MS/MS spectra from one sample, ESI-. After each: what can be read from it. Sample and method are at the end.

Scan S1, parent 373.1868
59.0138 999 = C2H3O2-
101.0242 70 = C4H5O3-
89.0243 61 = C3H5O3-
71.0136 58 = C3H3O2-
331.1762 55 = C16H27O7- loss of C2H2O
85.0294 42 = C4H5O2-
Annotation: Likely formula C18H30O8 ([M-H]-, ion C18H29O8-). Collision energy 27.5.

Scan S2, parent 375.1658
375.1647 999 = C17H27O9- precursor
59.0137 704 = C2H3O2-
101.0243 368 = C4H5O3-
71.0137 332 = C3H3O2-
89.0242 319 = C3H5O3-
73.0294 198 = C3H5O2-
85.0294 181 = C4H5O2-
113.0241 171 = C5H5O3-
315.1807 164
357.1548 147
333.1906 137
119.0346 84 = C4H7O4-
162.0555 67
315.1456 33 = C15H23O7- loss of C2H4O2
83.0137 31 = C4H3O2-
333.1553 31 = C15H25O8- loss of C2H2O
87.0448 29 = C4H7O2-
Annotation: Likely formula C17H28O9 ([M-H]-, ion C17H27O9-). Collision energy 27.5.

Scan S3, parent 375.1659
59.0138 999 = C2H3O2-
195.0662 267 = C10H11O4- loss of C7H16O5
151.0764 183 = C9H11O2-
71.0137 153 = C3H3O2-
101.0244 107 = C4H5O3-
107.0865 95 = C8H11-
113.0246 82 = C5H5O3-
89.0243 67 = C3H5O3-
73.0293 66 = C3H5O2-
87.0086 64 = C3H3O3-
333.1540 58
85.0294 57 = C4H5O2-
Annotation: The ion is C17H27O9-. Collision energy 27.5.

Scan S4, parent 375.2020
59.0138 999 = C2H3O2-
Annotation: The ion is C18H31O8-. Collision energy 27.5.

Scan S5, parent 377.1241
377.1239 999 = C19H21O8- precursor
179.0350 249 = C9H7O4- loss of C10H14O4
178.0271 205 = C9H6O4-•
166.0271 178 = C8H6O4-•
193.0504 120 = C10H9O4- loss of C9H12O4
122.0370 118 = C7H6O2-•
335.2072 107
59.0137 91 = C2H3O2-
317.1967 91
198.0163 82
134.0373 80 = C8H6O2-•
136.0162 77 = C7H4O3-•
196.0371 72 = C9H8O5-•
152.0476 69 = C8H8O3-•
300.1001 69 = C17H16O5-•
135.0450 66 = C8H7O2-
285.0760 65
167.0347 36 = C8H7O4-
Annotation: Likely formula C19H22O8 ([M-H]-, ion C19H21O8-). Collision energy 27.5.
Possible structures for C19H22O8 [M-H]- (probability): COc1cc(C2OCC(O)(c3ccc(O)c(OC)c3)C2(O)CO)ccc1O, p=0.19; COC(=O)c1ccc(OC(CO)C(O)c2ccc(O)c(OC)c2)c(OC)c1, p=0.05; COc1cc(C(CO)C(=O)c2cc(OC)c(O)c(OC)c2)c(OC)cc1O, p=0.04; something else, p=0.72

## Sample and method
Organism listed for the study: Selaginella moellendorffii
MS platform: Q Exactive
Data set: Reference metabolome of Selaginella moellendorffii, several tissues, redundant spectra removed
